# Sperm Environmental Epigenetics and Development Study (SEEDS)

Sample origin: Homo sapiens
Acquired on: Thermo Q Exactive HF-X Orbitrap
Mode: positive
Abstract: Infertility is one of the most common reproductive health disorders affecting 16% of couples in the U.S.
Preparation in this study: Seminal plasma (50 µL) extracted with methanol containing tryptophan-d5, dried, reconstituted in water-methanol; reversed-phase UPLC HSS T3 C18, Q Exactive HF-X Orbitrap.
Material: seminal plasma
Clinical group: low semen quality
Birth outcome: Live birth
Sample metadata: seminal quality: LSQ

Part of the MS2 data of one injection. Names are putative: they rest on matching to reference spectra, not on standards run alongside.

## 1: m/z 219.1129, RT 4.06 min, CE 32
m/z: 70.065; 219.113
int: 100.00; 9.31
assignment: C4H8N+ loss of C8H7NO2; C12H15N2O2+ (precursor)
Annotation: Composition C12H15N2O2+; not identified further.

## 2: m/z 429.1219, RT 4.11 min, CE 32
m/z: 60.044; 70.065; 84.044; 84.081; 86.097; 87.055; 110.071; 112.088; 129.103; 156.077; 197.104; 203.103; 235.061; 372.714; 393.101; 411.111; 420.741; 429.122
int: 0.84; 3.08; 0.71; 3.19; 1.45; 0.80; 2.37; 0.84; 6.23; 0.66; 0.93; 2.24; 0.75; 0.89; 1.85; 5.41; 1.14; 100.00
assignment: -; -; C4H6NO+; -; -; -; -; -; -; -; -; -; C13H7N4O+ loss of C8H7FN4O; -; C21H10FN8+ loss of 2 H2O; C21H12FN8O+ loss of H2O; -; C21H14FN8O2+ (precursor)
Annotation: Formula C21H13FN8O2 ([M+H]+), rings plus double bonds: 19. No structure assigned.

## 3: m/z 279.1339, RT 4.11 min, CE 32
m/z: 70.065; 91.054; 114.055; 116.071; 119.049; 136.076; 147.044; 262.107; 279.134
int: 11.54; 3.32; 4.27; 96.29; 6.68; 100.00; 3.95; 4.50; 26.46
assignment: C4H8N+ pyrrolinium (proline/pyrrolidine immonium); C7H7+ benzyl/tropylium; C5H8NO2+ (*N1CCCC1C(=O)O); C5H10NO2+ (*N1CCCC1C(=O)O); C8H7O+ loss of C6H12N2O3; C8H10NO+ tyrosine immonium; C9H7O2+ loss of C5H12N2O2; C14H16NO4+ loss of NH3; C14H19N2O4+ (precursor)
Annotation: Neutral formula C14H18N2O4 ([M+H]+); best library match tyrosyl-proline, SMILES NC(Cc1ccc(O)cc1)C(=O)N1CCCC1C(=O)O. Compound class: Organic acids and derivatives / Carboxylic acids and derivatives.

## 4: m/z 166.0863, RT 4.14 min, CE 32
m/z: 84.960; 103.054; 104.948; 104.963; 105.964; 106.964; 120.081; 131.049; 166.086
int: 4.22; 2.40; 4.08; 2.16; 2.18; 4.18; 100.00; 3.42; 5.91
assignment: -; C8H7+ loss of CH5NO2; -; -; -; -; C8H10N+ loss of CH2O2; C9H7O+ loss of H2O + NH3; C9H12NO2+ (precursor)
Annotation: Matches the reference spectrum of Phenylalanine. Formula C9H11NO2, ion [M+H]+, structure NC(Cc1ccccc1)C(=O)O. Compound class: Organic acids and derivatives / Carboxylic acids and derivatives.

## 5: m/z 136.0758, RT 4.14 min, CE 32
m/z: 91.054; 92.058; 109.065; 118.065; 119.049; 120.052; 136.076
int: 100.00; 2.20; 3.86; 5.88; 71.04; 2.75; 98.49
assignment: C7H7+ loss of CH3NO; -; -; C8H8N+ loss of H2O; C8H7O+ loss of NH3; -; C8H10NO+ (precursor)
Annotation: Composition C8H10NO+; not identified further.

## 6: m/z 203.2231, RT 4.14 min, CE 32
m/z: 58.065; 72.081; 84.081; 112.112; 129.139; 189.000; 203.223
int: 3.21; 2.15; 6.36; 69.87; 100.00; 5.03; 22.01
assignment: C3H8N+ loss of C7H19N3; C4H10N+ loss of C6H17N3; C5H10N+ loss of C5H17N3; -; C7H17N2+ (*CCCCNCCCN); -; C10H27N4+ (precursor)
Annotation: Spermine, C10H26N4, [M+H]+, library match (level 2). SMILES NCCCNCCCCNCCCN. Class: Organic nitrogen compounds / Organonitrogen compounds.

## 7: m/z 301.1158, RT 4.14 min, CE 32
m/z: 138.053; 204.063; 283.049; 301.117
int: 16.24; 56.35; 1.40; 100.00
assignment: C5H9NNaO2+ loss of C9H9NO2; C9H11NNaO3+ loss of C5H7NO; -; C14H18N2NaO4+ (precursor)
Annotation: Ion C14H18N2NaO4+, likely [M+Na]+ of C14H18N2O4; structure open. Class: Carboxylic acids and derivatives.
Structure candidates for C14H18N2O4 [M+Na]+, most likely first: tyrosyl-proline, NC(Cc1ccc(O)cc1)C(=O)N1CCCC1C(=O)O, p=0.11 | prolyltyrosine, O=C(O)C(Cc1ccc(O)cc1)NC(=O)C1CCCN1, p=0.08 | other, p=0.81

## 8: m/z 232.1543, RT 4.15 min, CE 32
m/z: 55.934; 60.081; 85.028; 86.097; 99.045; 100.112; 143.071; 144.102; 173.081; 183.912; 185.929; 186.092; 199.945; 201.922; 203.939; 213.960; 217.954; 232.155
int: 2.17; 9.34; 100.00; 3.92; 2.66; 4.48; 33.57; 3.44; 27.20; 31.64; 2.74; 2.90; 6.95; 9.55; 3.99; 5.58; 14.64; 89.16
assignment: -; C3H10N+ loss of C8H12O4; C4H5O2+ loss of C7H17NO2; -; -; C6H14N+ loss of C5H8O4; C7H11O3+ loss of C4H11NO; -; C8H13O4+ loss of C3H9N; -; -; -; -; -; -; -; -; C11H22NO4+ (precursor)
Annotation: Lipid: CAR 4:0 (C11H21NO4, [M+H]+).

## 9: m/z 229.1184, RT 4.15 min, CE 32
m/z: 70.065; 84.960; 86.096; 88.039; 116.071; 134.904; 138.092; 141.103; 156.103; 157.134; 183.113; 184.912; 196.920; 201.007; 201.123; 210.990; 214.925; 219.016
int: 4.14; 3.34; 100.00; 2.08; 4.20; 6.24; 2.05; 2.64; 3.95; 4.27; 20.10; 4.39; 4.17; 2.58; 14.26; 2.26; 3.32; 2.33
assignment: C4H8N+ loss of C6H9NO4; -; C5H12N+ loss of C5H5NO4; -; C5H10NO2+ loss of C5H7NO2; -; -; -; -; C8H17N2O+ loss of C2O3; C9H15N2O2+ loss of CH2O2; -; -; -; C9H17N2O3+ loss of CO; -; -; -
Annotation: Composition C10H17N2O4+; not identified further. Class: Carboxylic acids and derivatives.

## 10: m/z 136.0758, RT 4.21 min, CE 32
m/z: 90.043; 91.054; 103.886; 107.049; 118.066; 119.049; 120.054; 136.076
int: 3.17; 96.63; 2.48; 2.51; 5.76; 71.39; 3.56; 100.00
assignment: -; C7H7+ loss of CH3NO; -; -; C8H8N+ loss of H2O; C8H7O+ loss of NH3; -; C8H10NO+ (precursor)
Annotation: Composition C8H10NO+; not identified further.

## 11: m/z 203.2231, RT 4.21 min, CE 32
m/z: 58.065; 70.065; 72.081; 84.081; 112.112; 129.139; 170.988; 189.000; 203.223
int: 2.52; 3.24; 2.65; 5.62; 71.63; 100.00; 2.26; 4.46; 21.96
assignment: C3H8N+ loss of C7H19N3; -; C4H10N+ loss of C6H17N3; C5H10N+ loss of C5H17N3; -; C7H17N2+ (*CCCCNCCCN); -; -; C10H27N4+ (precursor)
Annotation: Neutral formula C10H26N4 ([M+H]+); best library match Spermine, SMILES NCCCNCCCCNCCCN. Class: Organic nitrogen compounds / Organonitrogen compounds.

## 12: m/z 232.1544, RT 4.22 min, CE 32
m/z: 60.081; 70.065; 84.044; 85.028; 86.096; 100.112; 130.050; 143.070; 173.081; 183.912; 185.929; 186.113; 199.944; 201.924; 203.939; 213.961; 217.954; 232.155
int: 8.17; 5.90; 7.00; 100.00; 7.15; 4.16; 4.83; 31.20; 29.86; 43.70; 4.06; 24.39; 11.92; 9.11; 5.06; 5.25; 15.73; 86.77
assignment: C3H10N+ loss of C8H12O4; C4H8N+ loss of C7H14O4; C4H6NO+ loss of C7H16O3; C4H5O2+ loss of C7H17NO2; C5H12N+ loss of C6H10O4; C6H14N+ loss of C5H8O4; C5H8NO3+ loss of C6H14O; C7H11O3+ loss of C4H11NO; C8H13O4+ loss of C3H9N; -; -; C9H16NO3+ loss of C2H6O; -; -; -; -; -; C11H22NO4+ (precursor)
Annotation: acylcarnitine; CAR 4:0; C11H21NO4; [M+H]+.
